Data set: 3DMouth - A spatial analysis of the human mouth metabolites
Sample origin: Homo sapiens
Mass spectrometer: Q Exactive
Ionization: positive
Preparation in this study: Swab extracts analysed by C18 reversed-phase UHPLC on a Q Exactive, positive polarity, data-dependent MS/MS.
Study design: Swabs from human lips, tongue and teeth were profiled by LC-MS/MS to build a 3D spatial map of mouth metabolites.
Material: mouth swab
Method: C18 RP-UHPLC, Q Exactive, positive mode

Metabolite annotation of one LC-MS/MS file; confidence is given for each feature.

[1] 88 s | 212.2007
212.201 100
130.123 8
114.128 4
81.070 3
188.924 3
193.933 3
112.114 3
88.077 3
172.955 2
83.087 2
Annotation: C13H26NO+; most likely C13H25NO as [M+H]+. No structure assigned. Confidence 0.93.
Annotated peaks: 81.070 C6H9+ | 88.077 C4H10NO+ | 112.114 C7H14N+ | 114.128 C7H16N+ | 130.123 C7H16NO+ | 212.201 C13H26NO+ precursor

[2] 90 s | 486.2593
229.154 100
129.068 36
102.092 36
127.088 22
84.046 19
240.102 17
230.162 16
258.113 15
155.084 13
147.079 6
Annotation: C21H36N5O8+; most likely C21H35N5O8 as [M+H]+. No structure assigned. Confidence 0.92.
Structure candidates for C21H35N5O8 [M+H]+, most likely first: CCC(C)C(NC(=O)C1CCCN1C(=O)C(CCC(N)=O)NC(=O)C(N)CCC(=O)O)C(=O)O (in silico) (5%) | CC(C)CC(NC(=O)C1CCCN1C(=O)C(CCC(N)=O)NC(=O)C(N)CCC(=O)O)C(=O)O (in silico) (5%) | none of these (90%)
Annotated peaks: 84.046 C4H6NO+ | 102.092 C5H12NO+ | 229.154 C11H21N2O3+ | 230.162 C9H20N5O2+ | 240.102 C15H14NO2+ | 258.113 C15H16NO3+

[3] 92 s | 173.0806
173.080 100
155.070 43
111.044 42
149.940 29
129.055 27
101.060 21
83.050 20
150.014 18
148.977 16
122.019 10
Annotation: The ion is C8H13O4+. Confidence 0.99.
Structure candidates, most likely first: 1,4-dioxecane-5,10-dione, O=C1CCCCC(=O)OCCO1 as [M+H]+ (42%) | 6-(2-hydroxyethoxy)-6-oxohexanoic acid, O=C(O)CCCCC(=O)OCCO as [M+H-H2O]+ (6%) | none of these (52%)
Annotated peaks: 83.050 C5H7O+ | 101.060 C5H9O2+ | 111.044 C6H7O2+ | 129.055 C6H9O3+ | 173.080 C8H13O4+ precursor

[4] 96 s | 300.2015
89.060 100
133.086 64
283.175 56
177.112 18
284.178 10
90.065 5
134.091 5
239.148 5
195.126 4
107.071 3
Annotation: Best structure, with high confidence: Hexaethylene glycol, OCCOCCOCCOCCOCCOCCO (C12H26O7, [M+NH4]+). Class: Organooxygen compounds. Confidence 0.93.
Structure candidates for C12H26O7 [M+NH4]+, most likely first: Hexaethylene glycol, OCCOCCOCCOCCOCCOCCO (93%) | none of these (7%)
Annotated peaks: 89.060 C4H9O2+ (piece *CCOCCO) | 239.148 C10H23O6+ (piece *OCCOCCOCCOCCOCCO) | 283.175 C12H27O7+

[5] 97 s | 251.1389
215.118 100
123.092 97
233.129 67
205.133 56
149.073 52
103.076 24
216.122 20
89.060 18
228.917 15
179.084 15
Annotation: C13H19N2O3+; most likely C13H18N2O3 as [M+H]+. No structure assigned. Confidence 0.91.
Annotated peaks: 103.076 C5H11O2+ | 123.092 C7H11N2+ | 205.133 C12H17N2O+ | 215.118 C13H15N2O+ | 233.129 C13H17N2O2+

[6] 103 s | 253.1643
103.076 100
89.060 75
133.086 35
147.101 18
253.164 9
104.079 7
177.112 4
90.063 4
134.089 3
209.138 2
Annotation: The ion is C11H25O6+. Class: Organooxygen compounds. Confidence 1.00.
Annotated peaks: 89.060 C4H9O2+ | 103.076 C5H11O2+ | 147.101 C7H15O3+ | 177.112 C8H17O4+ | 253.164 C11H25O6+ precursor

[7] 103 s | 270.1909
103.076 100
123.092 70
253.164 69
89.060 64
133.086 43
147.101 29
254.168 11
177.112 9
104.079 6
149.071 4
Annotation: Best structure, with high confidence: 2,5,8,11,14-Pentaoxahexadecan-16-ol, COCCOCCOCCOCCOCCO (C11H24O6, [M+NH4]+). Class: Organooxygen compounds. Confidence 0.91.
Structure candidates for C11H24O6 [M+NH4]+, most likely first: 2,5,8,11,14-Pentaoxahexadecan-16-ol, COCCOCCOCCOCCOCCO (91%) | none of these (9%)
Annotated peaks: 89.060 C4H9O2+ | 103.076 C5H11O2+ (piece *CCOCCOC) | 147.101 C7H15O3+ (piece *CCOCCOCCOC) | 177.112 C8H17O4+ | 253.164 C11H25O6+

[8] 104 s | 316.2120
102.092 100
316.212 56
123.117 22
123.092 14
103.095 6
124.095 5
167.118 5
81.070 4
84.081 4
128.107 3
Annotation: C16H30NO5+; most likely C16H29NO5 as [M+H]+. No structure assigned. Class: Fatty Acyls. Confidence 0.92.
Structure candidates for C16H29NO5 [M+H]+, most likely first: COC(=O)CCC(=O)OCCN1C(C)(C)CC(O)CC1(C)C (11%) | CC1(C)CC(OC(=O)CCCC(=O)O)CC(C)(C)N1CCO (in silico) (3%) | COC(=O)CCC(=O)OC1CC(C)(C)N(CCO)C(C)(C)C1 (in silico) (3%) | none of these (83%)
Annotated peaks: 81.070 C6H9+ | 102.092 C5H12NO+ | 123.117 C9H15+ | 316.212 C16H30NO5+ precursor

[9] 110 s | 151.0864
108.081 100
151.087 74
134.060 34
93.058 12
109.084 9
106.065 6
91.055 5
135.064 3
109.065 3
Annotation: C8H11N2O+; most likely C8H10N2O as [M+H]+. No structure assigned. Class: Benzene and substituted derivatives. Confidence 0.99.
Structure candidates for C8H10N2O [M+H]+, most likely first: (4-methylphenyl)urea, Cc1ccc(NC(N)=O)cc1 (16%) | (3-methylphenyl)urea, Cc1cccc(NC(N)=O)c1 (5%) | (2-methylphenyl)urea, Cc1ccccc1NC(N)=O (5%) | none of these (74%)
Annotated peaks: 91.055 C7H7+ | 93.058 C6H7N+• | 106.065 C7H8N+ | 108.081 C7H10N+ | 134.060 C8H8NO+ | 151.087 C8H11N2O+ precursor

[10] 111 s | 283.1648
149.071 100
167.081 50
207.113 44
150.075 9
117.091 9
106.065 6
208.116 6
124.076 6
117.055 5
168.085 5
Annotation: C14H23N2O4+; most likely C14H22N2O4 as [M+H]+. No structure assigned. Class: Benzene and substituted derivatives. Confidence 0.99.
Annotated peaks: 106.065 C7H8N+ | 117.055 C5H9O3+ | 117.091 C6H13O2+ | 124.076 C7H10NO+ | 149.071 C8H9N2O+ | 167.081 C8H11N2O2+ | 207.113 C11H15N2O2+

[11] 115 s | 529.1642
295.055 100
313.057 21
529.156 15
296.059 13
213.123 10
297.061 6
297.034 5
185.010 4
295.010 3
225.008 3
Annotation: No confident match or formula.

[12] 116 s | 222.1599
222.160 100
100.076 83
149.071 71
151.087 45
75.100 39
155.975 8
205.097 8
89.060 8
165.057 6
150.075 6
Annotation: C12H20N3O+; most likely C12H19N3O as [M+H]+. No structure assigned. Class: Benzene and substituted derivatives. Confidence 0.99.
Structure candidates for C12H19N3O [M+H]+, most likely first: 3-(3-amino-4-methylphenyl)-1,1-diethylurea, CCN(CC)C(=O)Nc1ccc(C)c(N)c1 (12%) | 3-(3-amino-2-methylphenyl)-1,1-diethylurea, CCN(CC)C(=O)Nc1cccc(N)c1C (11%) | 3-(5-amino-2-methylphenyl)-1,1-diethylurea, CCN(CC)C(=O)Nc1cc(N)ccc1C (8%) | none of these (69%)
Annotated peaks: 100.076 C5H10NO+ | 149.071 C8H9N2O+ | 151.087 C8H11N2O+ | 222.160 C12H20N3O+ precursor

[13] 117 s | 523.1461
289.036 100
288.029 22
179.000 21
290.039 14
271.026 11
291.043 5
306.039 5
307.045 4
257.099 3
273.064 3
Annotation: No annotation.

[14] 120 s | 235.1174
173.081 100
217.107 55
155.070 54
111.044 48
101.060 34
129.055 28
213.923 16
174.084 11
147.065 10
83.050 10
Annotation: The ion is C10H19O6+. Confidence 1.00.
Annotated peaks: 83.050 C5H7O+ | 101.060 C5H9O2+ | 111.044 C6H7O2+ | 129.055 C6H9O3+ | 147.065 C6H11O4+ | 173.081 C8H13O4+ | 217.107 C10H17O5+

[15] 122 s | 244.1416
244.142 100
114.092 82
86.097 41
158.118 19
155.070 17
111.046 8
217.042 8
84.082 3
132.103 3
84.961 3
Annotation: C12H19N3NaO+; most likely C12H19N3O as [M+Na]+. No structure assigned. This ion alone may not settle the call. Confidence 0.90.
Annotated peaks: 84.082 C5H10N+ | 86.097 C5H12N+ | 114.092 C6H12NO+ | 244.142 C12H19N3NaO+ precursor

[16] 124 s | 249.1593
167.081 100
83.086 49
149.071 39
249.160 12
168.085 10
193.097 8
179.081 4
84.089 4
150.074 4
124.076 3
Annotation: C14H21N2O2+; most likely C14H20N2O2 as [M+H]+. No structure assigned. Class: Benzene and substituted derivatives. Confidence 0.93.
Annotated peaks: 83.086 C6H11+ | 149.071 C8H9N2O+ | 167.081 C8H11N2O2+ | 179.081 C9H11N2O2+ | 193.097 C10H13N2O2+ | 249.160 C14H21N2O2+ precursor

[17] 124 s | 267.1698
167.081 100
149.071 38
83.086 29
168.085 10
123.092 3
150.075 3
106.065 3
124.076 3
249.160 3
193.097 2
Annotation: Ion formula probably C14H23N2O3+. Confidence 0.86.
Annotated peaks: 83.086 C6H11+ | 149.071 C8H9N2O+ | 167.081 C8H11N2O2+

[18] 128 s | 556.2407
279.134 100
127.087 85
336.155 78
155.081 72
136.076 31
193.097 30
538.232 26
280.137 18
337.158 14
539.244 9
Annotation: C27H34N5O8+; most likely C27H33N5O8 as [M+H]+. No structure assigned. Class: Polypeptides. Confidence 0.98.
Structure candidates for C27H33N5O8 [M+H]+, most likely first: NCC(=O)NC(Cc1ccc(O)cc1)C(=O)NCC(=O)N1CCCC1C(=O)NC(Cc1ccc(O)cc1)C(=O)O (in silico) (21%) | none of these (79%)
Annotated peaks: 127.087 C6H11N2O+ | 136.076 C8H10NO+ | 193.097 C10H13N2O2+ | 279.134 C14H19N2O4+ | 538.232 C27H32N5O7+

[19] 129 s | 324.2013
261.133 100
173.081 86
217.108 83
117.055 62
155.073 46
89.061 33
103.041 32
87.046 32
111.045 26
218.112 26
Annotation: The ion is C14H30NO7+. Confidence 0.95.
Annotated peaks: 89.061 C4H9O2+ | 111.045 C6H7O2+ | 117.055 C5H9O3+ | 173.081 C8H13O4+ | 261.133 C12H21O6+

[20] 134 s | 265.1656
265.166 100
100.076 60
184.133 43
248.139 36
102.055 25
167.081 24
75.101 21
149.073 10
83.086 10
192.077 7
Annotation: C13H21N4O2+; most likely C13H20N4O2 as [M+H]+. No structure assigned. Class: Benzene and substituted derivatives. Confidence 0.74.
Annotated peaks: 83.086 C6H11+ | 100.076 C5H10NO+ | 102.055 C4H8NO2+ | 167.081 C8H11N2O2+ | 184.133 C10H18NO2+ | 192.077 C9H10N3O2+ | 248.139 C13H18N3O2+ | 265.166 C13H21N4O2+ precursor
